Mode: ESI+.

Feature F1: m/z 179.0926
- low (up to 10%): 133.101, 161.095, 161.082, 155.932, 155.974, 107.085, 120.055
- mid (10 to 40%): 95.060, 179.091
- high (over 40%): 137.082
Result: Fragments: 137.082 C6H9N4+, 95.060 C5H7N2+. Tentative composition C8H11N4O+. Observed at 25.1 min.

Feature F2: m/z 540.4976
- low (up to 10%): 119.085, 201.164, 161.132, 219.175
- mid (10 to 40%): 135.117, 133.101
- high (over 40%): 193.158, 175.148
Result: Assigned ions: 193.158 C13H21O+, 175.148 C13H19+, 135.117 C10H15+, 133.101 C10H13+, 119.085 C9H11+. Tentative composition C33H66NO4+. Observed at 21.9 min.

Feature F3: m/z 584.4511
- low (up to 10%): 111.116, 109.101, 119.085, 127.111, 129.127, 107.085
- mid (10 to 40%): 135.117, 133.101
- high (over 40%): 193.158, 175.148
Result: Main product ions: 193.158 C13H21O+, 175.148 C13H19+. Formula only (level 4): ion C33H62NO7+; adduct uncertain. Observed at 21.0 min.

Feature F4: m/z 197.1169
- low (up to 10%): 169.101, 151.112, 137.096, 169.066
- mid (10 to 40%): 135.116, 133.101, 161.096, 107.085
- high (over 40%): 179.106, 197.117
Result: [M+H]+ of Loliolide (C11H16O3); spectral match. CC1(C)CC(O)CC2(C)OC(=O)C=C12. Observed at 25.2 min.

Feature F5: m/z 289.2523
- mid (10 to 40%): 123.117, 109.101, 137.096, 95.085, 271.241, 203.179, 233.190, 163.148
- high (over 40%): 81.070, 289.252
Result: Fragment formulas: 123.117 C9H15+, 81.070 C6H9+. Composition C20H33O+; not identified further. Observed at 21.1 min.

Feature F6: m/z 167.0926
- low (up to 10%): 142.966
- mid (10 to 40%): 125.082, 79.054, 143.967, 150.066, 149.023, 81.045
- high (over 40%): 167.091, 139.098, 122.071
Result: Fragments: 139.098 C6H11N4+, 122.071 C6H8N3+. Composition C7H11N4O+; not identified further. Observed at 25.1 min.

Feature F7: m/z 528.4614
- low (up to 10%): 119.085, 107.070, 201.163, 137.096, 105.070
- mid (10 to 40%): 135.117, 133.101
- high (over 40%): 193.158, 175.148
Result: Fragment formulas: 193.158 C13H21O+, 175.148 C13H19+, 135.117 C10H15+. Tentative composition C31H62NO5+. Observed at 21.9 min.

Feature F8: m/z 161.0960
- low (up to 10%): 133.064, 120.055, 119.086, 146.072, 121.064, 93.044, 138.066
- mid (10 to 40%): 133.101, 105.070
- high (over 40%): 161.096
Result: Main product ions: 133.101 C10H13+, 133.064 C9H9O+, 119.086 C9H11+, 105.070 C8H9+. Composition C11H13O+; not identified further. May be an in-source fragment. Observed at 25.6 min.

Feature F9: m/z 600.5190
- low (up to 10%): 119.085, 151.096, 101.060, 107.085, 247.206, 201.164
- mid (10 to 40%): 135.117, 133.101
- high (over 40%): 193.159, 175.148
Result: Main product ions: 193.159 C13H21O+, 175.148 C13H19+, 151.096 C6H15O4+, 135.117 C10H15+, 133.101 C10H13+, 119.085 C9H11+. Level 4: C35H66O6 | [M+NH4]+. Observed at 21.7 min.

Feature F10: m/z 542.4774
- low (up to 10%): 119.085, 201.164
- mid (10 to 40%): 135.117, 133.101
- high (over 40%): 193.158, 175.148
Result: Main product ions: 193.158 C13H21O+, 175.148 C13H19+, 135.117 C10H15+, 133.101 C10H13+. Formula C32H60O5 ([M+NH4]+), rings plus double bonds: 3. No structure assigned. Observed at 22.2 min.

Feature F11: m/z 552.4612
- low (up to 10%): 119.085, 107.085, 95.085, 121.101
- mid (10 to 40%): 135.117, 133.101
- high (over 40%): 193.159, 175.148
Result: Main product ions: 193.159 C13H21O+, 175.148 C13H19+, 135.117 C10H15+, 133.101 C10H13+, 119.085 C9H11+. Likely formula C33H58O5 ([M+NH4]+, ion C33H62NO5+). Observed at 20.8 min.

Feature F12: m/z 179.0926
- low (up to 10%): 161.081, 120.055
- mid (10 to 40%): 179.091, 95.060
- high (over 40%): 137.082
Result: Peaks explained: 137.082 C6H9N4+, 95.060 C5H7N2+. Composition C8H11N4O+; not identified further. Observed at 25.4 min.

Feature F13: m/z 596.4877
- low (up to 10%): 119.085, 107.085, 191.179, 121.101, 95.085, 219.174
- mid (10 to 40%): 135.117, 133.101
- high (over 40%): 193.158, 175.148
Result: Main product ions: 193.158 C13H21O+, 175.148 C13H19+. Likely formula C35H62O6 ([M+NH4]+, ion C35H66NO6+). Observed at 20.9 min.

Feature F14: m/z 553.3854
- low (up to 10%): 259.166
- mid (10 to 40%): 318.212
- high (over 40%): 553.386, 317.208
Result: Composition C33H54NaO5+; not identified further. Another ion of the same compound would help confirm this. Observed at 21.5 min.

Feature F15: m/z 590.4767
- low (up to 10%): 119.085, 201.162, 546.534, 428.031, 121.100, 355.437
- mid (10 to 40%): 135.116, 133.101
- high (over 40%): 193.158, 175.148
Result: Fragments: 193.158 C13H21O+, 175.148 C13H19+. Level 4: C36H64NO5+. Observed at 21.8 min.

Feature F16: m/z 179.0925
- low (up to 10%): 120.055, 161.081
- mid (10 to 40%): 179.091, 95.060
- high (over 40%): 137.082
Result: Assigned ions: 137.082 C6H9N4+, 95.060 C5H7N2+. Composition C8H11N4O+; not identified further. Observed at 25.4 min.

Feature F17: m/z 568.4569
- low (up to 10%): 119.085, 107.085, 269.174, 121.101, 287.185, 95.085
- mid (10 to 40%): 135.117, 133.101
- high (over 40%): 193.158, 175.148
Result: Likely formula C33H58O6 ([M+NH4]+, ion C33H62NO6+). Observed at 20.7 min.

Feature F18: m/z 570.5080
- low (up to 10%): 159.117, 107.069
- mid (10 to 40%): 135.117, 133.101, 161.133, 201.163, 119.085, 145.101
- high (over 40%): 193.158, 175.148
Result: Main product ions: 193.158 C13H21O+, 175.148 C13H19+, 135.117 C10H15+. Level 4: C34H64O5 | [M+NH4]+. Observed at 22.5 min.

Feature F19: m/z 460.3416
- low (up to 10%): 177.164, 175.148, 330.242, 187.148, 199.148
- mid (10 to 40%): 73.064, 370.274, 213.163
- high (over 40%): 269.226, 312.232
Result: Assigned ions: 370.274 C24H36NO2+, 312.232 C21H30NO+, 269.226 C20H29+, 73.064 C4H9O+. Composition C28H46NO4+; not identified further. Observed at 21.6 min.

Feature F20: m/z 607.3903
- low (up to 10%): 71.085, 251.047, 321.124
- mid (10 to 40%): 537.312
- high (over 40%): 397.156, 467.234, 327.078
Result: Fragment formulas: 467.234 C28H36O4P+, 397.156 C23H26O4P+, 327.078 C18H16O4P+. Likely formula C38H55O4P ([M+H]+, ion C38H56O4P+). Likely class: Organic phosphoric acids and derivatives. Observed at 24.2 min.
Possible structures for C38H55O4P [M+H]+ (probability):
- CCC(C)(C)c1ccc(OP(=O)(Oc2ccccc2)Oc2ccc(C(C)(C)CC)cc2C(C)(C)CC)c(C(C)(C)CC)c1 (in silico) (0.11)
- CCC(C)(C)c1ccc(OP(=O)(Oc2ccc(C(C)(C)CC)cc2)Oc2ccc(C(C)(C)CC)cc2C(C)(C)CC)cc1 (in silico) (0.05)
- none of these (0.84)

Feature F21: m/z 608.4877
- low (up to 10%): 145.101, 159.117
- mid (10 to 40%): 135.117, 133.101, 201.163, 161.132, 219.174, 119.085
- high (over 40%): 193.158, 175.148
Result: Fragments: 193.158 C13H21O+, 175.148 C13H19+. Formula only (level 4): C36H62O6, [M+NH4]+. Observed at 21.1 min.

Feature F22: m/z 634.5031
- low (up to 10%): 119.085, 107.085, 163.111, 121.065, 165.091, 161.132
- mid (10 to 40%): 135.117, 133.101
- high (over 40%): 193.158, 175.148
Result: Main product ions: 193.158 C13H21O+, 175.148 C13H19+, 135.117 C10H15+. Formula only (level 4): C38H64O6, [M+NH4]+. Observed at 21.9 min.

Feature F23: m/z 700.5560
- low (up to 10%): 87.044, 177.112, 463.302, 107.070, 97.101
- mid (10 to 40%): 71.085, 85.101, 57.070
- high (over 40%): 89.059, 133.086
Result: Peaks explained: 133.086 C6H13O3+, 89.059 C4H9O2+. Likely formula C36H74O11 ([M+NH4]+, ion C36H78NO11+). Likely class: Organooxygen compounds. Observed at 21.6 min.
Possible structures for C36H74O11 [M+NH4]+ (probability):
- CCCCCCCCCCCCCCCCOCCOCCOCCOCCOCCOCCOCCOCCOCCOCCO (0.51)
- none of these (0.49)

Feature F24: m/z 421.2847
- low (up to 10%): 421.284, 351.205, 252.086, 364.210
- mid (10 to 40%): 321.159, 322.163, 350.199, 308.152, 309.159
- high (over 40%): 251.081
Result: Main product ions: 321.159 C20H21N2O2+, 309.159 C19H21N2O2+, 251.081 C15H11N2O2+. Likely formula C27H36N2O2 ([M+H]+, ion C27H37N2O2+). Observed at 22.7 min.
Possible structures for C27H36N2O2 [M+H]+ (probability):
- 1-(2-ethylhexylamino)-4-(pentylamino)anthracene-9,10-dione, CCCCCNc1ccc(NCC(CC)CCCC)c2c1C(=O)c1ccccc1C2=O (0.10)
- CCCCCCCCNc1ccc(NCCCCC)c2c1C(=O)c1ccccc1C2=O (in silico) (0.09)
- CCCCC(CC)CNc1ccc(NCCC(C)C)c2c1C(=O)c1ccccc1C2=O (0.09)
- none of these (0.72)

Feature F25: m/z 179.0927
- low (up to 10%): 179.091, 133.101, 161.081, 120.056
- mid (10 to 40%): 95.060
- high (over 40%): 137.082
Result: Composition C8H11N4O+; not identified further. Observed at 25.6 min.

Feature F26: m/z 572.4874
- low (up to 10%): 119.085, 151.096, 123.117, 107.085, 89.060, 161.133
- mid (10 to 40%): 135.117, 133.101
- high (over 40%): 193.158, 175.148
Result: Formula only (level 4): C33H62O6, [M+NH4]+. Observed at 21.2 min.

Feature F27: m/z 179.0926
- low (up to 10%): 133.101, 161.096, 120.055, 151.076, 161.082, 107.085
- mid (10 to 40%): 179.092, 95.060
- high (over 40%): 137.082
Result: Peaks explained: 137.082 C6H9N4+, 95.060 C5H7N2+. Composition C8H11N4O+; not identified further. Observed at 25.6 min.

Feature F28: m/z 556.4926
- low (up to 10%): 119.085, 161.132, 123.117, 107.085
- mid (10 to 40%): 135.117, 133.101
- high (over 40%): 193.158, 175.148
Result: Fragments: 193.158 C13H21O+, 175.148 C13H19+. Best formula C33H62O5 as [M+NH4]+; not identified further. Observed at 21.9 min.

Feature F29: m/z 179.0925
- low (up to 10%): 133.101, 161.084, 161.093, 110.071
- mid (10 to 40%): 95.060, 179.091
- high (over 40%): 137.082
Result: Fragments: 137.082 C6H9N4+, 95.060 C5H7N2+. Composition C8H11N4O+; not identified further. Observed at 25.3 min.

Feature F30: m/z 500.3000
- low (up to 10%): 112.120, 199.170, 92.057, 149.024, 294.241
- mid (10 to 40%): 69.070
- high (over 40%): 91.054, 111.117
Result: Fragments: 199.170 C12H23O2+, 149.024 C8H5O3+, 111.117 C8H15+, 91.054 C7H7+, 69.070 C5H9+. Composition C29H42NO6+; not identified further. Observed at 20.6 min.

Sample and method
Source given for the study: environmental samples
Acquired on: Q Exactive
Preparation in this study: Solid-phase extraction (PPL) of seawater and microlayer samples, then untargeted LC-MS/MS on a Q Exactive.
Material: filter
Setting: seaspray mesocosm
Extract: solid-phase extraction (PPL)
Study: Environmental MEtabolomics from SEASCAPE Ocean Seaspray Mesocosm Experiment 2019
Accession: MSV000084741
